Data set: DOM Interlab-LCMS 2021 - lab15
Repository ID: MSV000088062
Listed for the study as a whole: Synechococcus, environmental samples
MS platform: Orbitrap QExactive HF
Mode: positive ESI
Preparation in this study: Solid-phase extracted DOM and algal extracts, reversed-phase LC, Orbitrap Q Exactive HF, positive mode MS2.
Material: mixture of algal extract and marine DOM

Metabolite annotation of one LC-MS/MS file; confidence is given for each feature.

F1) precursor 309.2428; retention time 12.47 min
- high (>50%): 309.242 [C19H33O3+ (precursor)]
- mid (10-50%): 249.164 277.216 [C18H29O2+ (loss of CH4O)]
- low (<10%): 67.055 [C5H7+] 69.071 [C5H9+] 81.071 [C6H9+] 83.086 [C6H11+] 93.070 [C7H9+] 95.086 [C7H11+] 107.086 [C8H11+] 109.102 [C8H13+] 119.086 [C9H11+] 121.101 [C9H13+] 133.101 [C10H13+] 135.117 [C10H15+] 147.117 [C11H15+] 165.128 [C11H17O+] 171.117 207.117 220.141 221.133 225.128 235.112 235.149 239.107 249.127 253.158 263.143 263.179 267.139 267.174 277.122 281.154 281.190 291.174 291.232 [C19H31O2+ (loss of H2O)]
Interpretation: Composition C19H33O3+; not identified further.

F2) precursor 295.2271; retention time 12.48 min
- high (>50%): 295.227 [C18H31O3+ (precursor)]
- mid (10-50%): 165.128 [C11H17O+] 277.216 [C18H29O2+ (loss of H2O)]
- low (<10%): 57.071 [C4H9+] 67.055 [C5H7+] 69.071 [C5H9+] 81.071 [C6H9+] 83.086 [C6H11+] 85.102 [C6H13+] 93.070 [C7H9+] 95.050 [C6H7O+] 95.086 [C7H11+] 105.070 [C8H9+] 107.086 [C8H11+] 109.102 [C8H13+] 113.096 [C7H13O+] 119.086 [C9H11+] 121.101 [C9H13+] 125.096 [C8H13O+] 133.101 [C10H13+] 135.117 [C10H15+] 147.117 [C11H15+] 151.112 [C10H15O+] 157.101 [C12H13+] 161.133 [C12H17+] 171.117 221.133 235.112 235.148 249.164 253.122 253.158 263.164 263.200 267.174 277.159
Interpretation: Composition C18H31O3+; not identified further.

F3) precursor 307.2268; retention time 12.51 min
- high (>50%): 307.227 [C19H31O3+ (precursor)]
- mid (10-50%): 95.086 [C7H11+] 275.201 [C18H27O2+ (loss of CH4O)]
- low (<10%): 67.055 [C5H7+] 69.071 [C5H9+] 81.071 [C6H9+] 83.086 [C6H11+] 93.070 [C7H9+] 107.086 [C8H11+] 109.065 [C7H9O+] 109.102 [C8H13+] 119.086 [C9H11+] 121.101 [C9H13+] 123.117 [C9H15+] 131.086 [C10H11+] 133.101 [C10H13+] 135.117 [C10H15+] 137.096 [C9H13O+] 145.101 [C11H13+] 147.117 [C11H15+] 149.096 [C10H13O+] 151.112 [C10H15O+] 159.117 [C12H15+] 161.133 [C12H17+] 163.112 [C11H15O+] 165.128 [C11H17O+] 173.133 [C13H17+] 247.149 247.170 [C16H23O2+ (loss of C3H8O)] 247.205 251.165 [C15H23O3+ (loss of C4H8)] 257.190 [C18H25O+ (loss of CH6O2)] 279.174 289.159 289.217 [C19H29O2+ (loss of H2O)] 289.253
Interpretation: Composition C19H31O3+; not identified further.

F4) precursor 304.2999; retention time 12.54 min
- high (>50%): 304.300 [C21H38N+ (precursor)]
- mid (10-50%): 91.055 [C7H7+] 212.237 [C14H30N+ (loss of C7H8)]
- low (<10%): 58.066 [C3H8N+] 182.118
Interpretation: Benzododecinium, CCCCCCCCCCCC[N+](C)(C)Cc1ccccc1 or a close isomer (C21H38N, [M]+). Class: Benzene and substituted derivatives.
Chance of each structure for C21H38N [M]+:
Benzododecinium, CCCCCCCCCCCC[N+](C)(C)Cc1ccccc1: 97%
none of these: 3%

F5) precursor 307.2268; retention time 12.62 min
- high (>50%): 307.227 [C19H31O3+ (precursor)]
- mid (10-50%): 95.086 [C7H11+]
- low (<10%): 67.055 [C5H7+] 69.071 [C5H9+] 81.070 [C6H9+] 83.086 [C6H11+] 93.070 [C7H9+] 105.070 [C8H9+] 107.086 [C8H11+] 109.102 [C8H13+] 119.086 [C9H11+] 121.102 [C9H13+] 123.081 [C8H11O+] 123.117 [C9H15+] 133.101 [C10H13+] 135.117 [C10H15+] 137.096 [C9H13O+] 137.133 [C10H17+] 147.117 [C11H15+] 149.096 [C10H13O+] 149.133 [C11H17+] 151.112 [C10H15O+] 159.117 [C12H15+] 163.112 [C11H15O+] 165.128 [C11H17O+] 177.128 [C12H17O+] 233.132 247.149 247.206 [C17H27O+ (loss of C2H4O2)] 261.165 265.159 275.200 279.175 289.158 289.196 289.216 [C19H29O2+ (loss of H2O)]
Interpretation: Composition C19H31O3+; not identified further.

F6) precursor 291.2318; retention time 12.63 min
- high (>50%): 291.232 [C19H31O2+ (precursor)]
- mid (10-50%): 121.101 [C9H13+] 135.117 [C10H15+]
- low (<10%): 67.055 [C5H7+] 69.071 [C5H9+] 79.055 [C6H7+] 81.070 [C6H9+] 83.086 [C6H11+] 93.070 [C7H9+] 95.086 [C7H11+] 105.070 [C8H9+] 107.086 [C8H11+] 109.102 [C8H13+] 119.086 [C9H11+] 123.117 [C9H15+] 131.086 [C10H11+] 133.101 [C10H13+] 137.096 [C9H13O+] 145.101 [C11H13+] 147.117 [C11H15+] 149.096 [C10H13O+] 149.133 [C11H17+] 159.117 [C12H15+] 161.132 [C12H17+] 163.148 [C12H19+] 173.132 [C13H17+] 175.148 [C13H19+] 249.128 249.185 [C16H25O2+ (loss of C3H6)] 259.206 [C18H27O+ (loss of CH4O)] 261.128 263.143 273.165 273.184 273.221 [C19H29O+ (loss of H2O)] 276.151
Interpretation: Composition C19H31O2+; not identified further. Class: Fatty Acyls.

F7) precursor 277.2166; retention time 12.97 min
- high (>50%): 277.216 [C18H29O2+ (precursor)]
- mid (10-50%): 93.070 [C7H9+] 135.117 [C10H15+]
- low (<10%): 67.055 [C5H7+] 69.071 [C5H9+] 79.055 [C6H7+] 81.071 [C6H9+] 83.086 [C6H11+] 91.055 [C7H7+] 95.086 [C7H11+] 97.102 [C7H13+] 105.070 [C8H9+] 107.086 [C8H11+] 109.102 [C8H13+] 119.086 [C9H11+] 121.102 [C9H13+] 123.117 [C9H15+] 133.101 [C10H13+] 147.117 [C11H15+] 149.133 [C11H17+] 151.112 [C10H15O+] 159.117 [C12H15+] 161.132 [C12H17+] 163.112 [C11H15O+] 163.148 [C12H19+] 165.128 [C11H17O+] 171.117 175.112 [C12H15O+] 175.148 [C13H19+] 185.133 207.138 [C13H19O2+ (loss of C5H10)] 217.195 [C16H25+ (loss of C2H4O2)] 221.154 [C14H21O2+ (loss of C4H8)] 235.169 [C15H23O2+ (loss of C3H6)] 241.195 [C18H25+ (loss of 2 H2O)] 259.206 [C18H27O+ (loss of H2O)]
Interpretation: Composition C18H29O2+; not identified further.

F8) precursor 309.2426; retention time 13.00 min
- high (>50%): 277.216 [C18H29O2+ (loss of CH4O)] 309.242 [C19H33O3+ (precursor)]
- mid (10-50%): 67.055 [C5H7+] 69.071 [C5H9+] 95.086 [C7H11+] 107.086 [C8H11+] 109.102 [C8H13+] 121.101 [C9H13+] 123.117 [C9H15+] 221.133 235.148 249.164 267.174 286.010 291.174 291.233 [C19H31O2+ (loss of H2O)] 303.328 303.349
- low (<10%): 57.071 [C4H9+] 81.071 [C6H9+] 83.086 [C6H11+] 93.071 [C7H9+] 119.086 [C9H11+] 135.117 [C10H15+] 151.112 [C10H15O+] 159.117 [C12H15+] 165.128 [C11H17O+] 195.116 197.133 207.117 209.133 249.127 249.222 [C17H29O+ (loss of C2H4O2)] 259.206 [C18H27O+ (loss of CH6O2)] 267.138 281.190
Interpretation: Composition C19H33O3+; not identified further.

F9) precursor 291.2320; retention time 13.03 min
- high (>50%): 291.232 [C19H31O2+ (precursor)]
- low (<10%): 69.071 [C5H9+] 81.071 [C6H9+] 83.086 [C6H11+] 93.070 [C7H9+] 95.086 [C7H11+] 97.102 [C7H13+] 105.070 [C8H9+] 107.086 [C8H11+] 109.065 [C7H9O+] 109.102 [C8H13+] 119.086 [C9H11+] 121.101 [C9H13+] 123.044 [C7H7O2+] 123.081 [C8H11O+] 123.117 [C9H15+] 133.101 [C10H13+] 135.117 [C10H15+] 137.096 [C9H13O+] 147.117 [C11H15+] 149.133 [C11H17+] 151.076 [C9H11O2+] 161.133 [C12H17+] 163.148 [C12H19+] 175.148 [C13H19+] 179.107 [C11H15O2+] 193.123 [C12H17O2+ (loss of C7H14)] 207.138 [C13H19O2+ (loss of C6H12)] 217.196 [C16H25+ (loss of C3H6O2)] 221.154 [C14H21O2+ (loss of C5H10)] 235.169 [C15H23O2+ (loss of C4H8)] 245.226 [C18H29+ (loss of CH2O2)] 249.185 [C16H25O2+ (loss of C3H6)] 263.201 [C17H27O2+ (loss of C2H4)] 263.237 [C18H31O+ (loss of CO)] 273.222 [C19H29O+ (loss of H2O)]
Interpretation: Composition C19H31O2+; not identified further.

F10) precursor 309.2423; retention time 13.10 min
- high (>50%): 309.242 [C19H33O3+ (precursor)]
- mid (10-50%): 69.071 [C5H9+] 81.071 [C6H9+] 95.086 [C7H11+] 107.086 [C8H11+] 121.101 [C9H13+] 123.117 [C9H15+] 133.101 [C10H13+] 135.117 [C10H15+] 149.132 [C11H17+] 218.784 249.164 277.217 [C18H29O2+ (loss of CH4O)] 286.010 291.211 303.340
- low (<10%): 67.055 [C5H7+] 83.086 [C6H11+] 93.070 [C7H9+] 97.065 [C6H9O+] 109.102 [C8H13+] 119.086 [C9H11+] 147.117 [C11H15+] 151.112 [C10H15O+] 161.133 [C12H17+] 165.128 [C11H17O+] 175.148 [C13H19+] 181.101 183.117 235.148 249.127 253.159 263.180 267.138 267.174 291.175
Interpretation: Composition C19H33O3+; not identified further.

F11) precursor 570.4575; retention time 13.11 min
- high (>50%): 89.060 [C4H9O2+] 133.086 [C6H13O3+] 371.228 [C16H35O9+]
- mid (10-50%): 130.087 177.112 [C8H17O4+] 303.343
- low (<10%): 68.892 71.086 [C5H11+] 83.970 87.045 [C4H7O2+] 107.071 [C4H11O3+] 212.923 218.849 218.862 221.139 224.808 245.181 283.175 [C12H27O7+] 327.202 [C14H31O8+] 371.202 397.693 525.046 556.390 570.461 [C29H64NO9+ (precursor)]
Interpretation: Ion C29H64NO9+, likely [M+NH4]+ of C29H60O9; structure open. Class: Organooxygen compounds.
Chance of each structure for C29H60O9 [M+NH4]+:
CCCCCCCCCCCC(C)OCCOCCOCCOCCOCCOCCOCCOCCO: 26%
CCCCCCCCCCCCCOCCOCCOCCOCCOCCOCCOCCOCCO: 14%
CCCCCCCCCCC(CC)OCCOCCOCCOCCOCCOCCOCCOCCO (in silico): 4%
CCCCCCC(CCCCCC)OCCOCCOCCOCCOCCOCCOCCOCCO (in silico): 3%
none of these: 53%

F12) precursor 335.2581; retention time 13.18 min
- high (>50%): 335.257 [C21H35O3+ (precursor)]
- mid (10-50%): 81.070 [C6H9+] 95.086 [C7H11+] 109.102 [C8H13+] 121.102 [C9H13+] 123.117 [C9H15+] 135.117 [C10H15+] 303.232 [C20H31O2+ (loss of CH4O)] 317.247 [C21H33O2+ (loss of H2O)]
- low (<10%): 67.055 [C5H7+] 69.071 [C5H9+] 83.086 [C6H11+] 85.065 [C5H9O+] 93.071 [C7H9+] 97.065 [C6H9O+] 97.102 [C7H13+] 105.070 [C8H9+] 107.086 [C8H11+] 119.086 [C9H11+] 131.085 [C10H11+] 133.101 [C10H13+] 137.096 [C9H13O+] 137.133 [C10H17+] 143.086 [C11H11+] 145.101 [C11H13+] 147.117 [C11H15+] 149.132 [C11H17+] 159.117 [C12H15+] 163.112 [C11H15O+] 163.148 [C12H19+] 187.148 [C14H19+] 213.163 275.180 275.237 [C19H31O+ (loss of C2H4O2)] 303.342 317.284
Interpretation: Composition C21H35O3+; not identified further.

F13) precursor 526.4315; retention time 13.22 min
- high (>50%): 89.060 133.086 327.201 [C14H31O8+]
- mid (10-50%): 177.112 219.158 303.331 508.473 526.430 [C27H60NO8+ (precursor)]
- low (<10%): 57.071 [C4H9+] 58.031 61.073 65.032 70.075 94.893 117.878 130.087 133.954 261.163 481.872 506.332
Interpretation: Ion C27H60NO8+, likely [M+NH4]+ of C27H56O8; structure open. Class: Organooxygen compounds.
Chance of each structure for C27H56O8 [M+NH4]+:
CCCCCCCCCCCCCOCCOCCOCCOCCOCCOCCOCCO: 19%
CCCCCCCCCCCC(C)OCCOCCOCCOCCOCCOCCOCCO (in silico): 10%
none of these: 71%

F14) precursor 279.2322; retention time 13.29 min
- high (>50%): 279.232 [C18H31O2+ (precursor)]
- low (<10%): 57.071 [C4H9+] 67.055 [C5H7+] 69.071 [C5H9+] 71.086 [C5H11+] 81.071 [C6H9+] 83.086 [C6H11+] 93.070 [C7H9+] 95.086 [C7H11+] 107.086 [C8H11+] 109.102 [C8H13+] 111.081 [C7H11O+] 119.086 [C9H11+] 121.101 [C9H13+] 123.081 [C8H11O+] 123.117 [C9H15+] 135.081 [C9H11O+] 135.117 [C10H15+] 137.133 [C10H17+] 145.101 [C11H13+] 149.096 [C10H13O+] 149.132 [C11H17+] 159.117 163.112 [C11H15O+] 167.107 [C10H15O2+] 191.106 209.133 219.057 219.175 [C15H23O+ (loss of C3H8O)] 220.843 223.133 223.148 237.164 247.169 251.144 261.222 [C18H29O+ (loss of H2O)]
Interpretation: Composition C18H31O2+; not identified further.

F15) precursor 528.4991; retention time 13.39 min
- high (>50%): 510.488 [C32H64NO3+ (loss of H2O)]
- mid (10-50%): 244.227 [C14H30NO2+] 266.284 [C18H36N+] 284.295 [C18H38NO+]
- low (<10%): 55.055 57.071 60.045 [C2H6NO+] 67.055 [C5H7+] 69.071 [C5H9+] 70.066 71.086 81.071 [C6H9+] 83.086 [C6H11+] 95.086 [C7H11+] 97.102 [C7H13+] 109.102 [C8H13+] 111.117 123.117 191.180 226.217 254.284 [C17H36N+] 302.305 303.348 462.467 492.478 [C32H62NO2+ (loss of 2 H2O)] 528.499 [C32H66NO4+ (precursor)]
Interpretation: Composition C32H66NO4+; not identified further. Class: Sphingolipids.

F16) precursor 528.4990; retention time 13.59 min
- high (>50%): 510.488 [C32H64NO3+ (loss of H2O)]
- mid (10-50%): 244.227 [C14H30NO2+] 266.284 [C18H36N+] 284.295 [C18H38NO+]
- low (<10%): 55.055 57.071 60.045 [C2H6NO+] 67.055 69.071 70.066 71.086 81.071 [C6H9+] 83.086 [C6H11+] 95.086 [C7H11+] 97.102 [C7H13+] 109.101 [C8H13+] 111.117 123.117 240.270 254.284 [C17H36N+] 302.306 303.327 303.348 462.467 492.478 [C32H62NO2+ (loss of 2 H2O)] 528.500 [C32H66NO4+ (precursor)]
Interpretation: Composition C32H66NO4+; not identified further. Class: Sphingolipids.

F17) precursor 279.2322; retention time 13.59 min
- high (>50%): 279.232 [C18H31O2+ (precursor)]
- mid (10-50%): 95.086 [C7H11+]
- low (<10%): 67.055 [C5H7+] 69.071 [C5H9+] 71.086 [C5H11+] 81.071 [C6H9+] 83.050 [C5H7O+] 83.086 [C6H11+] 93.070 [C7H9+] 97.065 [C6H9O+] 97.102 [C7H13+] 107.086 [C8H11+] 109.102 [C8H13+] 111.081 [C7H11O+] 121.102 [C9H13+] 123.117 [C9H15+] 131.086 [C10H11+] 133.101 [C10H13+] 135.117 [C10H15+] 137.133 [C10H17+] 137.874 139.075 [C8H11O2+] 145.101 [C11H13+] 149.096 [C10H13O+] 149.133 [C11H17+] 149.823 151.148 [C11H19+] 159.994 163.112 [C11H15O+] 163.148 [C12H19+] 219.056 225.044 247.204 251.143 261.222 [C18H29O+ (loss of H2O)] 262.299
Interpretation: Composition C18H31O2+; not identified further.

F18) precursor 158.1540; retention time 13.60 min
- high (>50%): 158.154 [C9H20NO+ (precursor)]
- mid (10-50%): 102.092 [C5H12NO+ (loss of C4H8)]
- low (<10%): 57.071 [C4H9+] 116.107
Interpretation: Ion C9H20NO+, likely [M+H]+ of C9H19NO; structure open.
